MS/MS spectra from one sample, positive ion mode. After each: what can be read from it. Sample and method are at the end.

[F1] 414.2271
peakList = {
    83.086: (40, "C6H11+"),
    107.086: (57, "C8H11+"),
    119.086: (999, "C9H11+"),
    125.060: (75, "C7H9O2+"),
    129.055: (46, "C6H9O3+"),
    135.080: (154, "C9H11O+"),
    139.112: (43, "C9H15O+"),
    211.097: (180, "C11H15O4+"),
    263.128: 38,
    369.162: 36
}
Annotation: Likely formula C24H28O5 ([M+NH4]+, ion C24H32NO5+). Estimated probability 0.91. Retention time: 5.4 min.

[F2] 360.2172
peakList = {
    121.101: 22,
    134.060: 23,
    152.071: (69, "C8H10NO2+"),
    164.071: (77, "C9H10NO2+"),
    180.102: (179, "C10H14NO2+"),
    185.165: 27,
    186.168: 31,
    192.102: (999, "C11H14NO2+"),
    286.220: 27,
    360.217: (351, "C21H30NO4+ precursor")
}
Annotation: The ion is C21H30NO4+. Estimated probability 1.00. Retention time: 5.4 min.

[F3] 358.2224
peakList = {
    83.086: (177, "C6H11+"),
    87.044: (110, "C4H7O2+"),
    113.060: (236, "C6H9O2+"),
    135.117: 26,
    146.060: 36,
    150.055: (40, "C8H8NO2+"),
    155.070: (999, "C8H11O3+"),
    169.123: 34,
    178.086: (166, "C10H12NO2+"),
    341.197: (52, "C18H29O6+ (loss of NH3)")
}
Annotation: Tentative composition C18H32NO6+. Estimated probability 0.72. Retention time: 5.4 min.

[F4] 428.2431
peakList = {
    87.044: (48, "C4H7O2+"),
    105.070: 32,
    135.080: (113, "C9H11O+"),
    143.070: (999, "C7H11O3+"),
    147.117: 34,
    175.112: (839, "C12H15O+"),
    192.102: 38,
    205.159: (55, "C14H21O+"),
    277.143: (100, "C16H21O4+"),
    307.169: (64, "C21H23O2+")
}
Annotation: The ion is C25H34NO5+. Estimated probability 0.99. Retention time: 5.6 min.

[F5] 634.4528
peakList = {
    85.101: (208, "C6H13+ from *CCCCCC"),
    87.044: (203, "C4H7O2+"),
    89.060: (999, "C4H9O2+ from *CCOCCO"),
    113.060: 225,
    121.065: (237, "C8H9O+"),
    133.086: (727, "C6H13O3+ from *CCOCCOCCO"),
    165.091: (144, "C10H13O2+"),
    177.112: (201, "C8H17O4+ from *CCOCCOCCOCCO"),
    247.206: (286, "C17H27O+ from *CCOc1ccc(CCCCCCCCC)cc1"),
    291.232: (407, "C19H31O2+ from *CCOCCOc1ccc(CCCCCCCCC)cc1")
}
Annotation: [M+NH4]+, C33H60O10, C(COCCOCCOCCOCCO)OCCOCCOCCOCCOc1ccc(CCCCCCCCC)cc1, Nonoxynol-9 [level 2]. Retention time: 5.6 min.

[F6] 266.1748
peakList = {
    134.060: 12,
    148.076: (176, "C9H10NO+"),
    150.055: 9,
    151.063: (368, "C8H9NO2+•"),
    166.086: (330, "C9H12NO2+"),
    248.245: 12,
    266.175: (999, "C15H24NO3+ precursor")
}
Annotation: The ion is C15H24NO3+. Class: Benzene and substituted derivatives. Estimated probability 1.00. Retention time: 5.6 min.

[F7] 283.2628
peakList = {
    81.070: (849, "C6H9+"),
    83.086: (911, "C6H11+"),
    95.085: (953, "C7H11+"),
    97.101: (999, "C7H13+"),
    107.085: (643, "C8H11+"),
    109.101: (603, "C8H13+"),
    121.101: (869, "C9H13+"),
    135.117: (989, "C10H15+"),
    149.132: (797, "C11H17+"),
    247.242: (816, "C18H31+ (loss of 2 H2O)")
}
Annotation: The ion is C18H35O2+. Estimated probability 1.00. Retention time: 5.6 min.

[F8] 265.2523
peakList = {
    81.070: (344, "C6H9+"),
    83.086: (319, "C6H11+"),
    95.086: (406, "C7H11+"),
    97.101: (300, "C7H13+"),
    109.101: (268, "C8H13+"),
    121.101: (283, "C9H13+"),
    135.117: (317, "C10H15+"),
    149.133: (210, "C11H17+"),
    247.242: (506, "C18H31+ (loss of H2O)"),
    265.252: (999, "C18H33O+ precursor")
}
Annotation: The ion is C18H33O+. Class: Fatty Acyls. Estimated probability 1.00. Retention time: 5.7 min.

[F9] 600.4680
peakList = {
    83.086: (46, "C6H11+"),
    85.101: (170, "C6H13+"),
    87.044: (72, "C4H7O2+"),
    89.060: (999, "C4H9O2+"),
    117.091: (74, "C6H13O2+"),
    133.086: (586, "C6H13O3+"),
    177.112: (171, "C8H17O4+"),
    257.247: (81, "C16H33O2+"),
    301.274: (45, "C18H37O3+"),
    583.442: (73, "C30H63O10+ (loss of NH3)")
}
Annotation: Likely formula C30H62O10 ([M+NH4]+, ion C30H66NO10+). Estimated probability 0.96. Retention time: 5.7 min.
Candidates for C30H62O10 [M+NH4]+, with the chance of each: CCCCCCCCCCOCC(C)OCC(C)OCCOCCOCCOCCOCCOCCOCCO: 0.51 | Polidocanol, CCCCCCCCCCCCOCCOCCOCCOCCOCCOCCOCCOCCOCCO: 0.03 | other: 0.46

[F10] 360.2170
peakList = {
    134.060: 23,
    152.071: (69, "C8H10NO2+"),
    164.071: (79, "C9H10NO2+"),
    180.102: (166, "C10H14NO2+"),
    192.102: (999, "C11H14NO2+"),
    304.227: (45, "C19H30NO2+ (loss of C2O2)"),
    360.217: (298, "C21H30NO4+ precursor")
}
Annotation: The ion is C21H30NO4+. Estimated probability 1.00. Retention time: 5.7 min.

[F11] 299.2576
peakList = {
    81.070: (999, "C6H9+"),
    83.086: (699, "C6H11+"),
    95.086: (661, "C7H11+"),
    97.101: (774, "C7H13+"),
    109.101: (551, "C8H13+"),
    111.117: (406, "C8H15+"),
    123.117: (568, "C9H15+"),
    141.127: (873, "C9H17O+"),
    245.226: (457, "C18H29+ (loss of 3 H2O)"),
    299.258: (444, "C18H35O3+ precursor")
}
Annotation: The ion is C18H35O3+. Estimated probability 1.00. Retention time: 5.8 min.

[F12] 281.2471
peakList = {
    79.054: (220, "C6H7+"),
    81.070: (999, "C6H9+"),
    83.086: (460, "C6H11+"),
    95.085: (579, "C7H11+"),
    97.101: (465, "C7H13+"),
    107.085: (350, "C8H11+"),
    109.101: (424, "C8H13+"),
    123.117: (456, "C9H15+"),
    133.101: (274, "C10H13+"),
    141.127: (547, "C9H17O+")
}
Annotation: The ion is C18H33O2+. Estimated probability 1.00. Retention time: 5.8 min.

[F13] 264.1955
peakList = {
    137.047: (223, "C7H7NO2+•"),
    152.071: (883, "C8H10NO2+"),
    264.195: (999, "C16H26NO2+ precursor")
}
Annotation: Likely formula C16H25NO2 ([M+H]+, ion C16H26NO2+). Estimated probability 0.99. Retention time: 5.8 min.
Candidates for C16H25NO2 [M+H]+, with the chance of each: 2-ethylhexyl 4-(methylamino)benzoate, CCCCC(CC)COC(=O)c1ccc(NC)cc1: 0.30 | octan-2-yl 4-(methylamino)benzoate, CCCCCCC(C)OC(=O)c1ccc(NC)cc1: 0.08 | other: 0.62

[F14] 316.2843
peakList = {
    81.070: (391, "C6H9+"),
    83.086: (285, "C6H11+"),
    95.086: (314, "C7H11+"),
    97.101: (381, "C7H13+"),
    109.101: (247, "C8H13+"),
    123.117: (280, "C9H15+"),
    141.127: (360, "C9H17O+"),
    245.226: (344, "C18H29+ (loss of H9NO3)"),
    263.237: (356, "C18H31O+ (loss of 2 H2O + NH3)"),
    299.258: (999, "C18H35O3+ (loss of NH3)")
}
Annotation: The ion is C18H38NO3+. Estimated probability 1.00. Retention time: 5.8 min.

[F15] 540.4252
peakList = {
    81.070: (137, "C6H9+"),
    86.096: (128, "C5H12N+"),
    102.091: (237, "C5H12NO+"),
    123.117: (304, "C9H15+"),
    241.086: 113,
    264.159: (168, "C15H22NO3+"),
    283.263: (512, "C18H35O2+"),
    340.321: (999, "C21H42NO2+"),
    354.171: 115,
    540.426: (589, "C31H58NO6+ precursor")
}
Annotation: Likely formula C31H57NO6 ([M+H]+, ion C31H58NO6+). Estimated probability 0.92. Retention time: 5.9 min.
Candidates for C31H57NO6 [M+H]+, with the chance of each: CCCCCCCCCCCCCCCC(=O)OCCN1C(C)(C)CC(OC(=O)CCC(=O)O)CC1(C)C (in silico): 0.23 | other: 0.77

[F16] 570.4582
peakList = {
    83.086: 37,
    87.044: (54, "C4H7O2+"),
    89.060: (999, "C4H9O2+"),
    133.086: (722, "C6H13O3+"),
    177.112: (235, "C8H17O4+"),
    217.071: 21,
    221.138: 30,
    283.175: (41, "C12H27O7+"),
    327.201: 34,
    371.228: (278, "C16H35O9+")
}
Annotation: Likely formula C29H60O9 ([M+NH4]+, ion C29H64NO9+). Estimated probability 0.96. Retention time: 6.0 min.
Candidates for C29H60O9 [M+NH4]+, with the chance of each: CCCCCCCCCCCC(C)OCCOCCOCCOCCOCCOCCOCCOCCO: 0.26 | CCCCCCCCCCCCCOCCOCCOCCOCCOCCOCCOCCOCCO: 0.14 | CCCCCCCCCCC(CC)OCCOCCOCCOCCOCCOCCOCCOCCO (in silico): 0.04 | CCCCCCC(CCCCCC)OCCOCCOCCOCCOCCOCCOCCOCCO (in silico): 0.03 | other: 0.53

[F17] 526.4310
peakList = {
    83.086: (52, "C6H11+"),
    87.044: (52, "C4H7O2+"),
    89.060: 999,
    133.086: 774,
    177.112: 210,
    178.086: 36,
    239.149: (44, "C10H23O6+"),
    283.175: (43, "C12H27O7+"),
    327.201: (426, "C14H31O8+"),
    358.201: 55
}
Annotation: Likely formula C27H56O8 ([M+NH4]+, ion C27H60NO8+). Estimated probability 0.99. Retention time: 6.0 min.
Candidates for C27H56O8 [M+NH4]+, with the chance of each: CCCCCCCCCCCCCOCCOCCOCCOCCOCCOCCOCCO: 0.19 | CCCCCCCCCCCC(C)OCCOCCOCCOCCOCCOCCOCCO (in silico): 0.10 | other: 0.71

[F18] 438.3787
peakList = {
    89.060: 999,
    109.101: (81, "C8H13+"),
    123.117: (89, "C9H15+"),
    133.086: 787,
    151.097: (67, "C6H15O4+"),
    151.112: (233, "C10H15O+"),
    177.112: 130,
    235.133: 147,
    239.149: (859, "C10H23O6+"),
    421.259: 65
}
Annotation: Likely formula C23H48O6 ([M+NH4]+, ion C23H52NO6+). Estimated probability 0.93. Retention time: 6.0 min.
Candidates for C23H48O6 [M+NH4]+, with the chance of each: 2-[2-[2-[2-(2-tridecoxyethoxy)ethoxy]ethoxy]ethoxy]ethanol, CCCCCCCCCCCCCOCCOCCOCCOCCOCCO: 0.22 | CCCCCCCCCCCC(C)OCCOCCOCCOCCOCCO (in silico): 0.05 | other: 0.73

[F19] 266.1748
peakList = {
    134.060: 10,
    148.076: (166, "C9H10NO+"),
    151.063: (342, "C8H9NO2+•"),
    166.086: (318, "C9H12NO2+"),
    266.175: (999, "C15H24NO3+ precursor")
}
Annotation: Likely formula C15H23NO3 ([M+H]+, ion C15H24NO3+). Estimated probability 1.00. Retention time: 6.1 min.
Candidates for C15H23NO3 [M+H]+, with the chance of each: 2-butoxyethyl 4-(dimethylamino)benzoate, CCCCOCCOC(=O)c1ccc(N(C)C)cc1: 0.46 | 6-hydroxyhexyl 4-(dimethylamino)benzoate, CN(C)c1ccc(C(=O)OCCCCCCO)cc1: 0.23 | other: 0.31

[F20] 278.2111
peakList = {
    151.063: (235, "C8H9NO2+•"),
    166.086: (705, "C9H12NO2+ from *OC(=O)c1ccc(N(C)C)cc1"),
    278.211: (999, "C17H28NO2+ precursor")
}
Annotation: 2-Ethylhexyl 4-(dimethylamino)benzoate, CCCCC(CC)COC(=O)c1ccc(N(C)C)cc1; C17H27NO2, [M+H]+. No standard was run. Estimated probability 0.93. Retention time: 6.3 min.
Candidates for C17H27NO2 [M+H]+, with the chance of each: 2-Ethylhexyl 4-(dimethylamino)benzoate, CCCCC(CC)COC(=O)c1ccc(N(C)C)cc1: 0.93 | other: 0.07

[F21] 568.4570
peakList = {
    81.070: (118, "C6H9+"),
    84.081: (56, "C5H10N+"),
    89.060: 44,
    102.091: (263, "C5H12NO+"),
    123.117: (310, "C9H15+"),
    219.175: 29,
    311.294: (511, "C20H39O2+"),
    368.353: (999, "C23H46NO2+"),
    394.368: (46, "C25H48NO2+"),
    568.457: (536, "C33H62NO6+ precursor")
}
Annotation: The ion is C33H62NO6+. Estimated probability 0.99. Retention time: 6.4 min.

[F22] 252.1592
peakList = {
    120.044: 16,
    134.060: (705, "C8H8NO+"),
    137.047: (275, "C7H7NO2+•"),
    152.071: (411, "C8H10NO2+"),
    178.086: (29, "C10H12NO2+ (loss of C4H10O)"),
    252.159: (999, "C14H22NO3+ precursor")
}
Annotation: Likely formula C14H21NO3 ([M+H]+, ion C14H22NO3+). Estimated probability 0.99. Retention time: 6.7 min.
Candidates for C14H21NO3 [M+H]+, with the chance of each: 2-butoxyethyl 4-(methylamino)benzoate, CCCCOCCOC(=O)c1ccc(NC)cc1: 0.27 | 2-(2-methylpropoxy)ethyl 4-(methylamino)benzoate, CNc1ccc(C(=O)OCCOCC(C)C)cc1: 0.07 | 2-[(2-methylpropan-2-yl)oxy]ethyl 4-(methylamino)benzoate, CNc1ccc(C(=O)OCCOC(C)(C)C)cc1: 0.04 | other: 0.62

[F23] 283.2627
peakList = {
    81.070: (845, "C6H9+"),
    83.086: (953, "C6H11+"),
    85.101: (593, "C6H13+"),
    95.086: (999, "C7H11+"),
    97.101: (914, "C7H13+"),
    109.101: (584, "C8H13+"),
    121.101: (851, "C9H13+"),
    135.117: (854, "C10H15+"),
    149.133: (705, "C11H17+"),
    247.242: (960, "C18H31+ (loss of 2 H2O)")
}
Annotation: The ion is C18H35O2+. Estimated probability 1.00. Retention time: 6.8 min.

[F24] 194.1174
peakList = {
    107.049: (22, "C7H7O+ (loss of C4H9NO)"),
    134.096: (23, "C9H12N+ (loss of C2H4O2)"),
    135.044: (338, "C8H7O2+ (loss of C3H9N)"),
    148.076: 10,
    149.060: 13,
    151.062: 32,
    166.086: (145, "C9H12NO2+ (loss of C2H4)"),
    176.106: (15, "C11H14NO+ (loss of H2O)"),
    179.094: (74, "C10H13NO2+•"),
    194.117: (999, "C11H16NO2+ precursor")
}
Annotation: The ion is C11H16NO2+. Estimated probability 1.00. Retention time: 6.9 min.
Candidates, with the chance of each: Ethyl 4-(dimethylamino)benzoate, CCOC(=O)c1ccc(N(C)C)cc1 as [M+H]+: 0.24 | 2-ethoxy-4-[1-hydroxy-2-(methylamino)ethyl]phenol, CCOc1cc(C(O)CNC)ccc1O as [M+H-H2O]+: 0.07 | other: 0.69

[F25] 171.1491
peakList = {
    83.086: (89, "C6H11+ (loss of C3H8N2O)"),
    89.071: (612, "C3H9N2O+ (loss of C6H10)"),
    90.948: 15,
    100.112: (296, "C6H14N+ (loss of C3H5NO)"),
    129.958: 17,
    147.969: 71,
    171.149: (999, "C9H19N2O+ precursor")
}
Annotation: Likely formula C9H18N2O ([M+H]+, ion C9H19N2O+). Estimated probability 0.98. Retention time: 7.5 min.
Candidates for C9H18N2O [M+H]+, with the chance of each: 1-Cyclohexyl-3-ethylurea, CCNC(=O)NC1CCCCC1: 0.24 | 2-amino-N-cyclohexylpropanamide, CC(N)C(=O)NC1CCCCC1: 0.07 | other: 0.69

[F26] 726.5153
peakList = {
    107.086: (411, "C8H11+"),
    125.060: (305, "C7H9O2+"),
    143.070: (999, "C7H11O3+"),
    183.102: (925, "C10H15O3+"),
    241.143: (265, "C13H21O4+"),
    319.226: (371, "C20H31O3+"),
    337.237: (775, "C20H33O4+"),
    355.247: (963, "C20H35O5+"),
    691.478: (286, "C40H67O9+ (loss of H2O + NH3)"),
    709.488: (928, "C40H69O10+ (loss of NH3)")
}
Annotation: The ion is C40H72NO10+. Estimated probability 0.98. Retention time: 7.5 min.

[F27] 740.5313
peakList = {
    95.086: (308, "C7H11+"),
    107.086: (262, "C8H11+"),
    121.101: (364, "C9H13+"),
    125.060: (270, "C7H9O2+"),
    143.070: (851, "C7H11O3+"),
    183.102: (999, "C10H15O3+"),
    337.237: (402, "C20H33O4+"),
    355.248: (550, "C20H35O5+"),
    369.264: (421, "C21H37O5+"),
    723.506: (489, "C41H71O10+ (loss of NH3)")
}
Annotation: Likely formula C41H70O10 ([M+NH4]+, ion C41H74NO10+). Estimated probability 0.99. Retention time: 7.7 min.

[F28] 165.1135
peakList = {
    83.061: (385, "C4H7N2+ (loss of C4H6N2)"),
    107.060: (811, "C6H7N2+ (loss of C2H6N2)"),
    121.101: 46,
    124.087: (495, "C6H10N3+ (loss of C2H3N)"),
    148.087: (999, "C8H10N3+ (loss of NH3)"),
    165.114: (672, "C8H13N4+ precursor")
}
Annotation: The ion is C8H13N4+. Estimated probability 1.00. Retention time: 9.7 min.

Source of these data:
Sample origin: Homo sapiens
Acquired on: Q Exactive
This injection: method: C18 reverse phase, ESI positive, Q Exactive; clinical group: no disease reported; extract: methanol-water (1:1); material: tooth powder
Dataset: phase2 1000 teeth
Keywords: Teeth, Stains
